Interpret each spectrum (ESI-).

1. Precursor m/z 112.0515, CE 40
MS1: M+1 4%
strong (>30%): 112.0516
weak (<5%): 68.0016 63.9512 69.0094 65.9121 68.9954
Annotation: Likely formula C4H7N3O ([M-H]-, ion C4H6N3O-). (p = 0.96). It comes off at 8.3 min.
Ranked candidates for C4H7N3O [M-H]-: 3-cyano-1,1-dimethylurea, CN(C)C(=O)NC#N (0.10) | Creatinine, CN1CC(=O)NC1=N (0.10) | other (0.80)
Peak formulas, by exact mass: m/z 68.0016 C2N2O-• | m/z 69.0094 C2HN2O- | m/z 112.0516 precursor

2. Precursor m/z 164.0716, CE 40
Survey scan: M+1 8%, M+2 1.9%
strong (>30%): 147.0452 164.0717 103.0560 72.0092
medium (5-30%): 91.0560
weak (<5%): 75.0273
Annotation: Best structure, with high confidence: Phenylalanine, NC(Cc1ccccc1)C(=O)O (C9H11NO2, [M-H]-). (p = 0.96). It comes off at 8.3 min.
Ranked candidates for C9H11NO2 [M-H]-: Phenylalanine, NC(Cc1ccccc1)C(=O)O (0.96) | other (0.04)
Peak formulas, by exact mass: m/z 72.0092 C2H2NO2- | m/z 91.0560 C7H7- (piece *Cc1ccccc1) | m/z 103.0560 C8H7- | m/z 147.0452 C9H7O2- | m/z 164.0717 precursor

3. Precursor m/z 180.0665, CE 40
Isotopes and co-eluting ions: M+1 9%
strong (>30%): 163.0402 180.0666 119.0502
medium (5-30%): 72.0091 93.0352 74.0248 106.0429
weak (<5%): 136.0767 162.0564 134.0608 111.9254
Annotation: Tyrosine, C9H11NO3, [M-H]-, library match (level 2). SMILES NC(Cc1ccc(O)cc1)C(=O)O No standard was run, so an isomer is possible. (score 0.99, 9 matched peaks). It comes off at 8.3 min.
Peak formulas, by exact mass: m/z 72.0091 C2H2NO2- | m/z 74.0248 C2H4NO2- glycinate | m/z 93.0352 C6H5O- (piece *c1ccc(O)cc1) | m/z 119.0502 C8H7O- | m/z 134.0608 C8H8NO- | m/z 136.0767 C8H10NO- | m/z 162.0564 C9H8NO2- | m/z 163.0402 C9H7O3- | m/z 180.0666 precursor

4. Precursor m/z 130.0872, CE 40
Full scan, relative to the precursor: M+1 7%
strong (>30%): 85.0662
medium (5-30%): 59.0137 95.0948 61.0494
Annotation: Composition C6H12NO2-; not identified further. (p = 0.99). It comes off at 8.4 min.
Peak formulas, by exact mass: m/z 59.0137 C2H3O2- | m/z 85.0662 C5H9O-

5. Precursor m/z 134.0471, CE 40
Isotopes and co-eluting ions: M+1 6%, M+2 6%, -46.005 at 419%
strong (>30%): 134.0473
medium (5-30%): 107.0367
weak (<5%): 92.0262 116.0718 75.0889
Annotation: Composition C5H4N5-; not identified further. (p = 1.00). It comes off at 8.4 min.
Peak formulas, by exact mass: m/z 92.0262 C4H2N3- | m/z 107.0367 C4H3N4- | m/z 134.0473 precursor

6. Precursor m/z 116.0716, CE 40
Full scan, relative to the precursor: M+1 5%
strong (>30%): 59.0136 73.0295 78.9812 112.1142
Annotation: Composition C5H10NO2-; not identified further. (p = 0.99). It comes off at 8.5 min.
Peak formulas, by exact mass: m/z 59.0136 C2H3O2- | m/z 73.0295 C3H5O2-

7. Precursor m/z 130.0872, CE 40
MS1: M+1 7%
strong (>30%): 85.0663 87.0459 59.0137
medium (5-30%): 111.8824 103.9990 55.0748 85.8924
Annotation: Composition C6H12NO2-; not identified further. (p = 1.00). It comes off at 8.6 min.
Peak formulas, by exact mass: m/z 59.0137 C2H3O2- | m/z 85.0663 C5H9O- | m/z 87.0459 C4H7O2-

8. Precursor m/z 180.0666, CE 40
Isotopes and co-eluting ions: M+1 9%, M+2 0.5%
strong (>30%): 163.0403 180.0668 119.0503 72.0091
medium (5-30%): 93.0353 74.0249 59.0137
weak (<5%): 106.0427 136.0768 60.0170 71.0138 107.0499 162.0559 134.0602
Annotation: Neutral formula C9H11NO3 ([M-H]-); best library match Tyrosine, SMILES NC(Cc1ccc(O)cc1)C(=O)O. Regioisomers cannot be ruled out by MS2. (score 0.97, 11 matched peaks). It comes off at 8.7 min.
Peak formulas, by exact mass: m/z 59.0137 C2H3O2- acetate or sugar cross-ring ion | m/z 72.0091 C2H2NO2- | m/z 74.0249 C2H4NO2- glycinate | m/z 93.0353 C6H5O- (piece *c1ccc(O)cc1) | m/z 107.0499 C7H7O- (piece *Cc1ccc(O)cc1) | m/z 119.0503 C8H7O- | m/z 134.0602 C8H8NO- | m/z 136.0768 C8H10NO- | m/z 162.0559 C9H8NO2- | m/z 163.0403 C9H7O3- | m/z 180.0668 precursor

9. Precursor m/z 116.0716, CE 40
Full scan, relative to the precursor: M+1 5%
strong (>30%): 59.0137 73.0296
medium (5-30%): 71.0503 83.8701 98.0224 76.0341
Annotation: Composition C5H10NO2-; not identified further. (p = 1.00). It comes off at 8.9 min.
Peak formulas, by exact mass: m/z 59.0137 C2H3O2- | m/z 71.0503 C4H7O- | m/z 73.0296 C3H5O2-

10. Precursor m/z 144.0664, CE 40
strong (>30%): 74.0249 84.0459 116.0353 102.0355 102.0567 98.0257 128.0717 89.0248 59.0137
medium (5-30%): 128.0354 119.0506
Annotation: Composition C6H10NO3-; not identified further. Likely class: Carboxylic acids and derivatives. (p = 1.00). It comes off at 8.9 min.
Peak formulas, by exact mass: m/z 59.0137 C2H3O2- | m/z 74.0249 C2H4NO2- | m/z 84.0459 C4H6NO- | m/z 89.0248 C3H5O3- | m/z 102.0567 C4H8NO2- | m/z 116.0353 C4H6NO3- | m/z 128.0354 C5H6NO3-

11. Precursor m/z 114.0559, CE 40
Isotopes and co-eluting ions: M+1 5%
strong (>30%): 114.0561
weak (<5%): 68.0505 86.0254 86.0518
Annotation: Composition C5H8NO2-; not identified further. (p = 1.00). It comes off at 9.0 min.
Peak formulas, by exact mass: m/z 68.0505 C4H6N- | m/z 86.0254 C3H4NO2- | m/z 114.0561 precursor

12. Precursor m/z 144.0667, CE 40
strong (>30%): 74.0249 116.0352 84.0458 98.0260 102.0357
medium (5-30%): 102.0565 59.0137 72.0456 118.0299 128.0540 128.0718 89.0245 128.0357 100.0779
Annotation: Composition C6H10NO3-; not identified further. (p = 1.00). It comes off at 9.1 min.
Peak formulas, by exact mass: m/z 59.0137 C2H3O2- | m/z 72.0456 C3H6NO- | m/z 74.0249 C2H4NO2- | m/z 84.0458 C4H6NO- | m/z 89.0245 C3H5O3- | m/z 102.0565 C4H8NO2- | m/z 116.0352 C4H6NO3- | m/z 128.0357 C5H6NO3-

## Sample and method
Organism: Mus musculus
Mass spectrometer: Thermo Q Exactive Orbitrap
Study design: Mouse embryonic stem cell derived eye organoids were analysed by LC-MS/MS without isotopic labeling to document the natural abundance of isotopic carbons in metabolites. Three biologically independent samples were collected with no treatment.
Run details: treatment: none (no isotopic labeling); material: embryonic stem cell derived eye organoids; genotype: wild type; extract: 80% methanol; strain: Rx-GFP knock-in EB5 embryonic stem cell line
Data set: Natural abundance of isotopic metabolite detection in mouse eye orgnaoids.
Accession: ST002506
